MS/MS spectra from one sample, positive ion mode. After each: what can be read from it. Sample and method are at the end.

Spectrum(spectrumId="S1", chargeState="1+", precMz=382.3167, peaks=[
    (85.102, 17, "C6H13+"),
    (89.060, 100, "C4H9O2+"),
    (133.086, 63, "C6H13O3+"),
    (199.112, 14),
    (239.149, 34),
    (241.122, 15),
    (273.149, 23),
    (301.144, 17),
    (333.170, 29),
    (365.290, 31)
])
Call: C19H44NO6+; most likely C19H40O6 as [M+NH4]+. No structure assigned. Class: Organooxygen compounds. Retention 10.0 min.
Ranked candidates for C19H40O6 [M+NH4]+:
3,6,9,12,15-Pentaoxatetracosan-1-ol, CCCCCCCCCOCCOCCOCCOCCOCCO 18%
other 82%

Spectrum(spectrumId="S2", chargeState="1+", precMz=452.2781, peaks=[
    (81.071, 22, "C6H9+"),
    (93.071, 18, "C7H9+"),
    (95.086, 24, "C7H11+"),
    (107.086, 19, "C8H11+"),
    (119.086, 19, "C9H11+"),
    (121.102, 22, "C9H13+"),
    (133.102, 16, "C10H13+"),
    (311.259, 100, "C19H35O3+ (loss of C2H8NO4P)"),
    (403.166, 19),
    (403.220, 19)
])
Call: Level 3: LPE 16:1 | C21H42NO7P | [M+H]+. Double-bond position and branching are not determined. Retention 9.9 min.

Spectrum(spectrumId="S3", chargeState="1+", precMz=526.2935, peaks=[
    (79.055, 21, "C6H7+"),
    (81.071, 15, "C6H9+"),
    (91.055, 24, "C7H7+"),
    (93.070, 22, "C7H9+"),
    (95.086, 13, "C7H11+"),
    (105.070, 15, "C8H9+"),
    (107.086, 10, "C8H11+"),
    (119.086, 12, "C9H11+"),
    (131.086, 12, "C10H11+"),
    (385.274, 100)
])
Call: lysophosphatidylethanolamine; LPE 22:6; C27H44NO7P; [M+H]+. Double-bond position and branching are not determined. Retention 9.9 min.

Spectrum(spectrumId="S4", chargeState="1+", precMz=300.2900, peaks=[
    (95.086, 8, "C7H11+"),
    (100.076, 24, "C5H10NO+"),
    (104.071, 15, "C4H10NO2+ (loss of C14H28)"),
    (109.102, 8, "C8H13+ (loss of C10H25NO2)"),
    (195.101, 7),
    (209.117, 9),
    (223.133, 7),
    (233.154, 9),
    (282.282, 8),
    (300.291, 100, "C18H38NO2+ (precursor)")
])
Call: Composition C18H38NO2+; not identified further. Retention 9.9 min.

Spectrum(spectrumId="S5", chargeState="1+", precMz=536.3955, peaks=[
    (98.095, 8),
    (164.144, 3),
    (205.159, 3),
    (206.154, 5, "C13H20NO+"),
    (482.364, 38, "C31H48NO3+ (loss of 3 H2O)"),
    (500.374, 88, "C31H50NO4+ (loss of 2 H2O)"),
    (518.385, 53, "C31H52NO5+ (loss of H2O)"),
    (536.396, 100, "C31H54NO6+ (precursor)")
])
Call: Composition C31H54NO6+; not identified further. Retention 9.6 min.

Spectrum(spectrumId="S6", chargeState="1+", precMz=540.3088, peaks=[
    (86.097, 18, "C5H12N+"),
    (104.107, 16, "C5H14NO+"),
    (105.070, 8, "C8H9+"),
    (112.113, 51, "C7H14N+"),
    (184.074, 100, "C5H15NO4P+"),
    (400.225, 8, "C20H35NO5P+ (loss of C8H12O2)"),
    (424.321, 10),
    (472.222, 8),
    (522.299, 39, "C28H45NO6P+ (loss of H2O)"),
    (540.307, 20, "C28H47NO7P+ (precursor)")
])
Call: Level 3: LPC 20:6 | C28H46NO7P | [M+H]+. The chain is known only by its carbons and double bonds. Retention 9.7 min.

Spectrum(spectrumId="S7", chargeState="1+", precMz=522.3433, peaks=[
    (81.071, 10, "C6H9+"),
    (91.055, 9, "C7H7+"),
    (93.071, 12, "C7H9+"),
    (95.050, 8, "C6H7O+"),
    (95.086, 10, "C7H11+"),
    (104.108, 15, "C5H14NO+"),
    (105.070, 11, "C8H9+"),
    (109.102, 8, "C8H13+"),
    (119.086, 9, "C9H11+"),
    (522.344, 100, "C29H48NO7+ (precursor)")
])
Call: Composition C29H48NO7+; not identified further. Retention 9.8 min.

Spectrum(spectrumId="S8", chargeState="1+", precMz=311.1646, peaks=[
    (209.133, 3),
    (237.128, 100, "C17H17O+ (loss of C3H6O2)"),
    (251.143, 4),
    (279.138, 29),
    (296.141, 4),
    (311.164, 14, "C20H23O3+ (precursor)")
])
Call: Composition C20H23O3+; not identified further. Retention 9.6 min.

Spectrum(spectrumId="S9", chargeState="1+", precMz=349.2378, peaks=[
    (101.060, 41, "C5H9O2+"),
    (111.045, 100, "C6H7O2+"),
    (112.048, 51),
    (115.076, 42, "C6H11O2+"),
    (119.086, 38, "C9H11+"),
    (129.055, 76, "C6H9O3+"),
    (143.071, 49, "C7H11O3+"),
    (161.081, 46, "C7H13O4+ (loss of C14H20)"),
    (229.123, 38),
    (317.175, 43)
])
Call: Composition C21H33O4+; not identified further. Retention 9.7 min.
Ranked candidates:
17alpha,21-Dihydroxypregnenolone, CC12CCC(O)CC1=CCC1C2CCC2(C)C1CCC2(O)C(=O)CO as [M+H]+ 7%
Cortolone, CC12CCC(O)CC1CCC1C2C(=O)CC2(C)C1CCC2(O)C(O)CO as [M+H-H2O]+ 4%
5beta-dihydrocorticosterone, CC12CC(O)C3C(CCC4CC(=O)CCC43C)C1CCC2C(=O)CO as [M+H]+ 4%
other 85%

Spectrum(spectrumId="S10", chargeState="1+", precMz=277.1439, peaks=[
    (119.086, 20, "C9H11+ (loss of C7H10O4)"),
    (161.096, 20, "C11H13O+ (loss of C5H8O3)"),
    (171.117, 22, "C13H15+ (loss of C3H6O4)"),
    (175.112, 21, "C12H15O+ (loss of C4H6O3)"),
    (199.112, 29, "C14H15O+ (loss of C2H6O3)"),
    (203.107, 100, "C13H15O2+ (loss of C3H6O2)"),
    (217.123, 49, "C14H17O2+ (loss of C2H4O2)"),
    (245.117, 34, "C15H17O3+ (loss of CH4O)"),
    (245.154, 23),
    (277.144, 40, "C16H21O4+ (precursor)")
])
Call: Composition C16H21O4+; not identified further. Retention 9.6 min.

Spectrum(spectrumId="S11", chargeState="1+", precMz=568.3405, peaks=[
    (86.097, 19, "C5H12N+"),
    (104.108, 56, "C5H14NO+"),
    (125.000, 8, "C2H6O4P+"),
    (184.074, 100, "C5H15NO4P+"),
    (550.332, 4),
    (568.341, 11, "C30H51NO7P+ (precursor)")
])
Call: Lipid: LPC 22:6 (C30H50NO7P, [M+H]+). Double-bond position and branching are not determined. Retention 10.1 min.

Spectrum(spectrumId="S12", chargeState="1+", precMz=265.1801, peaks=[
    (135.081, 19, "C9H11O+ (loss of C7H14O2)"),
    (145.102, 24, "C11H13+ (loss of C5H12O3)"),
    (149.096, 18, "C10H13O+ (loss of C6H12O2)"),
    (159.081, 24),
    (163.112, 14, "C11H15O+ (loss of C5H10O2)"),
    (173.097, 38),
    (191.107, 100, "C12H15O2+ (loss of C4H10O)"),
    (205.123, 23, "C13H17O2+ (loss of C3H8O)"),
    (233.118, 24),
    (265.180, 26, "C16H25O3+ (precursor)")
])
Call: Composition C16H25O3+; not identified further. Retention 9.6 min.

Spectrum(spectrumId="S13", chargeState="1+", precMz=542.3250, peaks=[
    (86.097, 22, "C5H12N+"),
    (104.108, 86, "C5H14NO+"),
    (125.000, 11, "C2H6O4P+"),
    (182.154, 4, "C11H20NO+"),
    (184.074, 100, "C5H15NO4P+"),
    (524.314, 6, "C28H47NO6P+ (loss of H2O)"),
    (542.325, 12, "C28H49NO7P+ (precursor)")
])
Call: [M+H]+ of LPC 20:5, C28H48NO7P (rule-based lipid annotation). The chain is known only by its carbons and double bonds. Retention 9.8 min.

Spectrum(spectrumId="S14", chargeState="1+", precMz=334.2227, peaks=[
    (111.045, 60, "C6H7O2+"),
    (115.076, 100, "C6H11O2+"),
    (119.086, 39, "C9H11+"),
    (125.096, 43, "C8H13O+"),
    (143.070, 41, "C7H11O3+ (loss of C9H21NO3)"),
    (161.081, 54, "C7H13O4+ (loss of C9H19NO2)"),
    (271.170, 36),
    (299.202, 38),
    (303.181, 48, "C15H27O6+ (loss of CH5N)"),
    (317.176, 46)
])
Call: C16H32NO6+; most likely C16H28O6 as [M+NH4]+. No structure assigned. Class: Fatty Acyls. Retention 9.9 min.

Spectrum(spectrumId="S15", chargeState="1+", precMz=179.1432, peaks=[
    (95.086, 8, "C7H11+ (loss of C5H8O)"),
    (105.070, 7, "C8H9+ (loss of C4H10O)"),
    (107.086, 9, "C8H11+ (loss of C4H8O)"),
    (119.086, 17, "C9H11+ (loss of C3H8O)"),
    (121.102, 15, "C9H13+ (loss of C3H6O)"),
    (123.081, 17, "C8H11O+ (loss of C4H8)"),
    (123.117, 7, "C9H15+ (loss of C3H4O)"),
    (133.101, 8, "C10H13+ (loss of C2H6O)"),
    (137.097, 9, "C9H13O+ (loss of C3H6)"),
    (179.143, 100, "C12H19O+ (precursor)")
])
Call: C12H19O+; most likely C12H18O as [M+H]+. No structure assigned. Retention 10.1 min.

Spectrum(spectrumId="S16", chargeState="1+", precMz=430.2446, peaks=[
    (81.071, 14, "C6H9+"),
    (119.086, 15, "C9H11+"),
    (247.134, 19),
    (271.133, 16),
    (275.128, 43),
    (289.144, 32),
    (317.139, 100, "C18H21O5+ (loss of C3H15NO3)"),
    (331.155, 13, "C19H23O5+ (loss of C2H13NO3)"),
    (349.165, 98),
    (381.195, 17)
])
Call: C21H36NO8+; most likely C21H32O8 as [M+NH4]+. No structure assigned. Retention 9.6 min.

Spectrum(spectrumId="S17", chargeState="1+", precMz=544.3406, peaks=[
    (84.082, 12, "C5H10N+"),
    (86.097, 13, "C5H12N+"),
    (95.086, 7, "C7H11+"),
    (104.107, 27, "C5H14NO+"),
    (107.086, 7, "C8H11+"),
    (138.128, 9, "C9H16N+"),
    (184.074, 100, "C5H15NO4P+"),
    (348.274, 7),
    (380.298, 10),
    (464.340, 6)
])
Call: Fragments are those of a lysophosphatidylcholine. Mass fits LPC 20:4, C28H50NO7P, as [M+H]+. Retention 10.0 min.

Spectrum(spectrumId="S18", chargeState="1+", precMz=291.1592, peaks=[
    (145.102, 38, "C11H13+ (loss of C6H10O4)"),
    (157.101, 45, "C12H13+ (loss of C5H10O4)"),
    (171.117, 69, "C13H15+ (loss of C4H8O4)"),
    (189.128, 40, "C13H17O+ (loss of C4H6O3)"),
    (199.112, 44, "C14H15O+ (loss of C3H8O3)"),
    (213.128, 38, "C15H17O+ (loss of C2H6O3)"),
    (217.123, 51, "C14H17O2+ (loss of C3H6O2)"),
    (231.138, 100, "C15H19O2+ (loss of C2H4O2)"),
    (259.134, 85, "C16H19O3+ (loss of CH4O)"),
    (273.186, 63)
])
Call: Composition C17H23O4+; not identified further. Retention 10.0 min.

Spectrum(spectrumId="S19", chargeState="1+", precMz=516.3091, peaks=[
    (86.097, 20, "C5H12N+"),
    (95.086, 7, "C7H11+"),
    (104.108, 77, "C5H14NO+"),
    (105.071, 7, "C8H9+"),
    (107.086, 7, "C8H11+"),
    (125.000, 10, "C2H6O4P+"),
    (184.074, 100, "C5H15NO4P+"),
    (205.087, 7, "C12H13O3+"),
    (498.305, 8),
    (516.315, 21, "C26H47NO7P+ (precursor)")
])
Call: Lipid: LPC 18:4 (C26H46NO7P, [M+H]+). The chain is known only by its carbons and double bonds. Retention 9.6 min.

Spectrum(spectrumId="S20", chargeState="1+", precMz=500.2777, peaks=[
    (79.055, 21, "C6H7+"),
    (81.071, 23, "C6H9+"),
    (91.055, 30, "C7H7+"),
    (93.071, 25, "C7H9+"),
    (95.086, 21, "C7H11+"),
    (105.070, 20, "C8H9+"),
    (107.086, 17, "C8H11+"),
    (119.086, 21, "C9H11+"),
    (131.086, 22, "C10H11+"),
    (359.258, 100)
])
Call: Level 3: LPE 20:5 | C25H42NO7P | [M+H]+. The chain is known only by its carbons and double bonds. Retention 9.7 min.

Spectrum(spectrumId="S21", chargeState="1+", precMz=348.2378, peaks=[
    (101.060, 66, "C5H9O2+"),
    (111.045, 97, "C6H7O2+"),
    (129.055, 82, "C6H9O3+"),
    (135.117, 64, "C10H15+"),
    (147.066, 36, "C6H11O4+"),
    (153.128, 100, "C10H17O+ (loss of C7H17NO5)"),
    (185.154, 44, "C11H21O2+ (loss of C6H13NO4)"),
    (285.185, 44),
    (313.177, 59),
    (331.187, 58)
])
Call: C17H34NO6+; most likely C17H30O6 as [M+NH4]+. No structure assigned. Retention 9.8 min.

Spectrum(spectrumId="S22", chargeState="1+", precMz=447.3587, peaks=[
    (81.071, 19, "C6H9+"),
    (95.086, 21, "C7H11+"),
    (107.086, 13, "C8H11+"),
    (109.102, 14, "C8H13+"),
    (114.092, 100, "C6H12NO+"),
    (131.118, 83, "C6H15N2O+"),
    (147.059, 18),
    (149.133, 14, "C11H17+"),
    (403.369, 64, "C26H47N2O+ (loss of CO2)"),
    (447.357, 20, "C27H47N2O3+ (precursor)")
])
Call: C27H47N2O3+; most likely C27H46N2O3 as [M+H]+. No structure assigned. Retention 9.6 min.

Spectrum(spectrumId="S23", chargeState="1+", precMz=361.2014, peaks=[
    (81.071, 46, "C6H9+"),
    (95.086, 44, "C7H11+"),
    (97.065, 100, "C6H9O+"),
    (121.102, 70, "C9H13+"),
    (135.117, 50, "C10H15+"),
    (219.211, 36),
    (237.222, 92),
    (287.165, 27, "C18H23O3+ (loss of C3H6O2)"),
    (329.176, 30, "C20H25O4+ (loss of CH4O)"),
    (361.202, 39, "C21H29O5+ (precursor)")
])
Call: Composition C21H29O5+; not identified further. Retention 9.6 min.

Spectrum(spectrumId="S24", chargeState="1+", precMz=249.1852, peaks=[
    (107.086, 9, "C8H11+ (loss of C8H14O2)"),
    (133.101, 12, "C10H13+ (loss of C6H12O2)"),
    (147.117, 11, "C11H15+ (loss of C5H10O2)"),
    (163.148, 14, "C12H19+ (loss of C4H6O2)"),
    (173.133, 11, "C13H17+ (loss of C3H8O2)"),
    (189.164, 11, "C14H21+ (loss of C2H4O2)"),
    (203.180, 14, "C15H23+ (loss of CH2O2)"),
    (213.164, 37, "C16H21+ (loss of 2 H2O)"),
    (231.175, 23, "C16H23O+ (loss of H2O)"),
    (249.185, 100, "C16H25O2+ (precursor)")
])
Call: Composition C16H25O2+; not identified further. Retention 9.9 min.

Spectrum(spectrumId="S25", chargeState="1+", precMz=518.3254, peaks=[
    (86.097, 20, "C5H12N+"),
    (104.108, 85, "C5H14NO+"),
    (125.000, 9, "C2H6O4P+"),
    (184.074, 100, "C5H15NO4P+"),
    (500.314, 7, "C26H47NO6P+ (loss of H2O)"),
    (518.324, 15, "C26H49NO7P+ (precursor)")
])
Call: [M+H]+ of LPC 18:3, C26H48NO7P (rule-based lipid annotation). Double-bond position and branching are not determined. Retention 9.7 min.

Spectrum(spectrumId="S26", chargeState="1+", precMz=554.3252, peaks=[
    (86.097, 19, "C5H12N+"),
    (93.071, 13, "C7H9+"),
    (95.050, 12, "C6H7O+"),
    (95.086, 16, "C7H11+"),
    (104.107, 69, "C5H14NO+"),
    (105.070, 13, "C8H9+"),
    (107.086, 12, "C8H11+"),
    (119.086, 15, "C9H11+"),
    (133.102, 12, "C10H13+"),
    (184.074, 100, "C5H15NO4P+")
])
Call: LPC 21:6, C29H48NO7P, [M+H]+; lysophosphatidylcholine by its class-specific fragments. Retention 9.9 min.

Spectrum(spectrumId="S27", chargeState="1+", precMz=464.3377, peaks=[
    (112.113, 100, "C7H14N+"),
    (446.327, 19, "C27H44NO4+ (loss of H2O)"),
    (464.338, 99, "C27H46NO5+ (precursor)")
])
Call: C27H46NO5+; most likely C27H45NO5 as [M+H]+. No structure assigned. Class: Steroids and steroid derivatives. Retention 9.8 min.
Ranked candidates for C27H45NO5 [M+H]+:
CC1CCC2N(C1)CC1C(C(O)CC3(O)C1CC1C3CC(O)C3CC(O)CCC31C)C2(C)O 36%
other 64%

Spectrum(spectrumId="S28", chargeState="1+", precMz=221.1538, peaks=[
    (105.070, 7, "C8H9+ (loss of C6H12O2)"),
    (119.086, 14, "C9H11+ (loss of C5H10O2)"),
    (121.102, 6, "C9H13+ (loss of C5H8O2)"),
    (133.101, 13, "C10H13+ (loss of C4H8O2)"),
    (147.117, 14, "C11H15+ (loss of C3H6O2)"),
    (151.076, 7, "C9H11O2+ (loss of C5H10)"),
    (161.096, 8, "C11H13O+ (loss of C3H8O)"),
    (161.133, 31, "C12H17+ (loss of C2H4O2)"),
    (203.144, 5, "C14H19O+ (loss of H2O)"),
    (221.154, 100, "C14H21O2+ (precursor)")
])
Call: Composition C14H21O2+; not identified further. Retention 9.6 min.

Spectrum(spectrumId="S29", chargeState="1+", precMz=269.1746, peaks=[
    (109.102, 20, "C8H13+ (loss of C7H12O4)"),
    (135.081, 14, "C9H11O+ (loss of C6H14O3)"),
    (137.096, 10, "C9H13O+ (loss of C6H12O3)"),
    (139.076, 11, "C8H11O2+ (loss of C7H14O2)"),
    (149.133, 15, "C11H17+ (loss of C4H8O4)"),
    (151.148, 12, "C11H19+ (loss of C4H6O4)"),
    (191.143, 10, "C13H19O+ (loss of C2H6O3)"),
    (195.138, 100, "C12H19O2+ (loss of C3H6O2)"),
    (237.148, 10),
    (269.175, 12, "C15H25O4+ (precursor)")
])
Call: C15H25O4+; most likely C15H24O4 as [M+H]+. No structure assigned. Retention 9.8 min.

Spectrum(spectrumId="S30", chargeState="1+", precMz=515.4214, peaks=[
    (81.071, 10, "C6H9+"),
    (95.086, 9, "C7H11+"),
    (109.102, 6, "C8H13+"),
    (114.092, 66, "C6H12NO+"),
    (131.118, 53, "C6H15N2O+"),
    (137.133, 9, "C10H17+"),
    (143.118, 7, "C7H15N2O+"),
    (199.181, 7, "C11H23N2O+"),
    (403.369, 24),
    (471.431, 100, "C31H55N2O+ (loss of CO2)")
])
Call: C32H55N2O3+; most likely C32H54N2O3 as [M+H]+. No structure assigned. Class: Prenol lipids. Retention 10.0 min.

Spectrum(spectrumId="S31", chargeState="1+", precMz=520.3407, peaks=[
    (86.097, 12, "C5H12N+"),
    (125.000, 6, "C2H6O4P+"),
    (144.102, 4, "C7H14NO2+"),
    (184.074, 100, "C5H15NO4P+"),
    (236.150, 39),
    (502.353, 9)
])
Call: lysophosphatidylcholine; LPC 18:2; C26H50NO7P; [M+H]+. The chain is known only by its carbons and double bonds. Retention 10.0 min.

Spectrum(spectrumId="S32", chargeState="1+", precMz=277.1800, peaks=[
    (85.102, 19, "C6H13+ (loss of C11H12O3)"),
    (89.060, 100),
    (133.086, 20),
    (137.060, 38, "C8H9O2+ (loss of C9H16O)"),
    (147.044, 23, "C9H7O2+ (loss of C8H18O)"),
    (151.097, 33),
    (165.055, 29, "C9H9O3+ (loss of C8H16)"),
    (217.159, 11, "C15H21O+ (loss of C2H4O2)"),
    (221.118, 13, "C13H17O3+ (loss of C4H8)"),
    (245.154, 20, "C16H21O2+ (loss of CH4O)")
])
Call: C17H25O3+; most likely C17H24O3 as [M+H]+. No structure assigned. Retention 10.0 min.
Ranked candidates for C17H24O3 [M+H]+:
3,5-Di-tert-butyl-4-hydroxycinnamic acid, (E)-, CC(C)(C)c1cc(C=CC(=O)O)cc(C(C)(C)C)c1O 16%
other 84%

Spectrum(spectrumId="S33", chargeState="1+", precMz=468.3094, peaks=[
    (86.097, 19, "C5H12N+"),
    (104.107, 86, "C5H14NO+"),
    (125.000, 8, "C2H6O4P+"),
    (184.074, 100, "C5H15NO4P+"),
    (285.243, 4),
    (450.298, 9),
    (468.309, 17, "C22H47NO7P+ (precursor)")
])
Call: Fragments are those of a lysophosphatidylcholine. Mass fits LPC 14:0, C22H46NO7P, as [M+H]+. Branching and the place of the chain on the backbone are not determined. Retention 9.7 min.

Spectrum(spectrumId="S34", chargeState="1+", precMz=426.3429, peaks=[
    (89.060, 61, "C4H9O2+"),
    (95.086, 50, "C7H11+"),
    (119.086, 100, "C9H11+"),
    (133.101, 56, "C10H13+"),
    (299.165, 56),
    (317.174, 52),
    (331.191, 47),
    (345.170, 55),
    (359.186, 48),
    (377.196, 72)
])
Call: C21H48NO7+; most likely C21H44O7 as [M+NH4]+. No structure assigned. Class: Organooxygen compounds. Retention 10.0 min.
Ranked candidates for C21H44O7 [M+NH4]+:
CCCCCCCCCOCCOCCOCCOCCOCCOCCO 21%
other 79%

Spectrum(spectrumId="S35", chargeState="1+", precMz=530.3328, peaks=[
    (105.070, 46, "C8H9+"),
    (119.086, 52, "C9H11+"),
    (121.102, 40, "C9H13+"),
    (133.101, 50, "C10H13+"),
    (147.117, 48, "C11H15+"),
    (159.117, 37, "C12H15+"),
    (161.133, 87, "C12H17+"),
    (175.148, 66, "C13H19+"),
    (241.195, 97, "C18H25+"),
    (259.206, 100, "C18H27O+")
])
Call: C27H48NO9+; most likely C27H44O9 as [M+NH4]+. No structure assigned. Retention 9.9 min.

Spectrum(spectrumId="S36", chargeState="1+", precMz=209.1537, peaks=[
    (85.029, 3),
    (99.045, 37, "C5H7O2+ (loss of C8H14)"),
    (111.117, 100, "C8H15+ (loss of C5H6O2)"),
    (149.096, 3),
    (209.154, 17, "C13H21O2+ (precursor)")
])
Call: Composition C13H21O2+; not identified further. Retention 9.8 min.

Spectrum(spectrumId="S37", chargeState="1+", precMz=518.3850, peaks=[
    (95.086, 6, "C7H11+"),
    (98.097, 9, "C6H12N+"),
    (107.086, 7, "C8H11+"),
    (109.101, 6, "C8H13+"),
    (162.076, 26, "C6H12NO4+"),
    (184.074, 17, "C9H12O4+•"),
    (205.159, 5, "C14H21O+"),
    (482.364, 74, "C31H48NO3+ (loss of 2 H2O)"),
    (500.374, 74, "C31H50NO4+ (loss of H2O)"),
    (518.388, 100, "C31H52NO5+ (precursor)")
])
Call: Tentative composition C31H52NO5+. Retention 9.9 min.

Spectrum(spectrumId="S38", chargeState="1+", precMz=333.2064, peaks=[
    (105.071, 59, "C8H9+"),
    (107.086, 56, "C8H11+"),
    (133.102, 42, "C10H13+"),
    (159.117, 46, "C12H15+ (loss of C8H14O4)"),
    (163.112, 74, "C11H15O+ (loss of C9H14O3)"),
    (241.123, 43),
    (273.149, 100, "C17H21O3+ (loss of C3H8O)"),
    (301.144, 42),
    (315.196, 42, "C20H27O3+ (loss of H2O)"),
    (333.207, 78, "C20H29O4+ (precursor)")
])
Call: Composition C20H29O4+; not identified further. Retention 9.8 min.

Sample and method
Source given for the study: environmental samples
Instrument: Q Exactive
This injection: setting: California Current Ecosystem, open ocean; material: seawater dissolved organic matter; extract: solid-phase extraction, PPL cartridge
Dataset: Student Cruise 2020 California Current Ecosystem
